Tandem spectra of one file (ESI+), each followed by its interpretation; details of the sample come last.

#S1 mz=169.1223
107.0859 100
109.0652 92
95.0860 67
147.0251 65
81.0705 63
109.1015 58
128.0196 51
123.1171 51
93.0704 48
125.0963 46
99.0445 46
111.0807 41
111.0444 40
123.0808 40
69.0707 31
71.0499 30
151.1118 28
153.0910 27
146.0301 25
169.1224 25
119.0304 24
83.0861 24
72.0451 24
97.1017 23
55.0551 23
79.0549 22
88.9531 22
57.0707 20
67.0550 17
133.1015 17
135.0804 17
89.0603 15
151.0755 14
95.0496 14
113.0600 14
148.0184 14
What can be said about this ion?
Ion formula C10H17O2+; adduct and structure open. Eluted at 39 s.
Peaks:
- m/z 169.1224 C10H17O2+ (precursor)
- m/z 153.0910 C9H13O2+ loss of CH4
- m/z 151.1118 C10H15O+ loss of H2O
- m/z 135.0804 C9H11O+ loss of CH6O
- m/z 133.1015 C10H13+ loss of 2 H2O
- m/z 125.0963 C8H13O+ loss of C2H4O
- m/z 123.1171 C9H15+ loss of CH2O2
- m/z 123.0808 C8H11O+ loss of C2H6O
- m/z 113.0600 C6H9O2+ loss of C4H8
- m/z 111.0807 C7H11O+ loss of C3H6O
- m/z 111.0444 C6H7O2+ loss of C4H10
- m/z 109.1015 C8H13+ loss of C2H4O2
- m/z 109.0652 C7H9O+ loss of C3H8O
- m/z 107.0859 C8H11+ loss of C2H6O2
- m/z 99.0445 C5H7O2+ loss of C5H10
- m/z 97.1017 C7H13+ loss of C3H4O2
- m/z 95.0860 C7H11+ loss of C3H6O2
- m/z 95.0496 C6H7O+ loss of C4H10O
- m/z 93.0704 C7H9+ loss of C3H8O2
- m/z 83.0861 C6H11+ loss of C4H6O2
- m/z 81.0705 C6H9+ loss of C4H8O2
- m/z 79.0549 C6H7+ loss of C4H10O2
- m/z 71.0499 C4H7O+ loss of C6H10O
- m/z 69.0707 C5H9+
- m/z 67.0550 C5H7+
- m/z 57.0707 C4H9+
- m/z 55.0551 C4H7+

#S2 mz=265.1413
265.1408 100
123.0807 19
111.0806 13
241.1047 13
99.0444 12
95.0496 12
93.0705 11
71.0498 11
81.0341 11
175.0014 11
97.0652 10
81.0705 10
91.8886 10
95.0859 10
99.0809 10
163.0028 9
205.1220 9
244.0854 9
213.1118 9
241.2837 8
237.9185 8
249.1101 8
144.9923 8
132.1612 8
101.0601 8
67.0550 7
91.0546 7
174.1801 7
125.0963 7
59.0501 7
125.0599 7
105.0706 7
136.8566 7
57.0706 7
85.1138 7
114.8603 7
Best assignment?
Ion formula C13H22NaO4+; adduct and structure open. Another ion of the same compound would help confirm this. Eluted at 145 s.
Peaks:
- m/z 265.1408 C13H22NaO4+ (precursor)
- m/z 249.1101 C12H18NaO4+ loss of CH4
- m/z 125.0963 C8H13O+
- m/z 125.0599 C7H9O2+
- m/z 123.0807 C8H11O+
- m/z 111.0806 C7H11O+
- m/z 105.0706 C8H9+
- m/z 101.0601 C5H9O2+
- m/z 99.0809 C6H11O+
- m/z 99.0444 C5H7O2+
- m/z 97.0652 C6H9O+
- m/z 95.0859 C7H11+
- m/z 95.0496 C6H7O+
- m/z 93.0705 C7H9+
- m/z 91.0546 C7H7+
- m/z 81.0705 C6H9+
- m/z 81.0341 C5H5O+
- m/z 71.0498 C4H7O+
- m/z 67.0550 C5H7+
- m/z 59.0501 C3H7O+
- m/z 57.0706 C4H9+

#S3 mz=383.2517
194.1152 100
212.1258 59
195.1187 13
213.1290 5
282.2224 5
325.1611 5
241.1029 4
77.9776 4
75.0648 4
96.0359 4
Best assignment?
Unassigned. Eluted at 140 s.

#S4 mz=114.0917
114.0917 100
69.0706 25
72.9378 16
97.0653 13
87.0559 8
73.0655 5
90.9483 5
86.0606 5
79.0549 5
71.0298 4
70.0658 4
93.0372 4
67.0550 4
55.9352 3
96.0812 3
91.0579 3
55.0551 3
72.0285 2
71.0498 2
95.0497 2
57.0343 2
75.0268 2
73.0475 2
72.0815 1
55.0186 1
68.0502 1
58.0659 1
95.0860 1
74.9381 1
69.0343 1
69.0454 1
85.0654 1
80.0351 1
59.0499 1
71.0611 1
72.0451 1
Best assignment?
Ion formula C6H12NO+; adduct and structure open. Eluted at 15 s.
Peaks:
- m/z 114.0917 C6H12NO+ (precursor)
- m/z 97.0653 C6H9O+ loss of NH3
- m/z 96.0812 C6H10N+ loss of H2O
- m/z 86.0606 C4H8NO+ loss of C2H4
- m/z 85.0654 C5H9O+ loss of CH3N
- m/z 79.0549 C6H7+ loss of H2O + NH3
- m/z 73.0655 C4H9O+ loss of C2H3N
- m/z 72.0815 C4H10N+ loss of C2H2O
- m/z 71.0498 C4H7O+ loss of C2H5N
- m/z 70.0658 C4H8N+ loss of C2H4O
- m/z 69.0706 C5H9+ loss of CH3NO
- m/z 69.0343 C4H5O+ loss of C2H7N
- m/z 68.0502 C4H6N+ loss of C2H6O
- m/z 67.0550 C5H7+ loss of CH5NO
- m/z 58.0659 C3H8N+ loss of C3H4O
- m/z 57.0343 C3H5O+ loss of C3H7N
- m/z 55.0551 C4H7+ loss of C2H5NO
- m/z 55.0186 C3H3O+ loss of C3H9N

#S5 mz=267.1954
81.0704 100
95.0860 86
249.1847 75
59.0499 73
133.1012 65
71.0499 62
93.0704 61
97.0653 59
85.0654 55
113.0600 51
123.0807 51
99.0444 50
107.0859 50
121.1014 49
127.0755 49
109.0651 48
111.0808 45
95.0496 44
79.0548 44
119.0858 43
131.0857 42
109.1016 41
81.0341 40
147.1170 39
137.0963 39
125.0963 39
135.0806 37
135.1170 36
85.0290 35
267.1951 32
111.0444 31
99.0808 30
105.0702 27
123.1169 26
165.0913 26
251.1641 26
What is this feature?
C16H27O3+; most likely C16H26O3 as [M+H]+. No structure assigned. Eluted at 167 s.
Peaks:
- m/z 267.1951 C16H27O3+ (precursor)
- m/z 251.1641 C15H23O3+ loss of CH4
- m/z 165.0913 C10H13O2+
- m/z 147.1170 C11H15+
- m/z 137.0963 C9H13O+
- m/z 135.1170 C10H15+
- m/z 135.0806 C9H11O+
- m/z 133.1012 C10H13+
- m/z 131.0857 C10H11+
- m/z 127.0755 C7H11O2+
- m/z 125.0963 C8H13O+
- m/z 123.1169 C9H15+
- m/z 123.0807 C8H11O+
- m/z 121.1014 C9H13+
- m/z 119.0858 C9H11+
- m/z 113.0600 C6H9O2+
- m/z 111.0808 C7H11O+
- m/z 111.0444 C6H7O2+
- m/z 109.1016 C8H13+
- m/z 109.0651 C7H9O+
- m/z 107.0859 C8H11+
- m/z 105.0702 C8H9+
- m/z 99.0808 C6H11O+
- m/z 99.0444 C5H7O2+
- m/z 97.0653 C6H9O+
- m/z 95.0860 C7H11+
- m/z 95.0496 C6H7O+
- m/z 93.0704 C7H9+
- m/z 85.0654 C5H9O+
- m/z 85.0290 C4H5O2+
- m/z 81.0704 C6H9+
- m/z 81.0341 C5H5O+
- m/z 79.0548 C6H7+
- m/z 71.0499 C4H7O+
- m/z 59.0499 C3H7O+

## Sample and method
Mass spectrometer: Q Exactive
Study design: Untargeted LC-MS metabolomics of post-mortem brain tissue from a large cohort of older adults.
Run type: blank
Dataset: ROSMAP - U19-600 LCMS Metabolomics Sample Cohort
Keywords: brain
MassIVE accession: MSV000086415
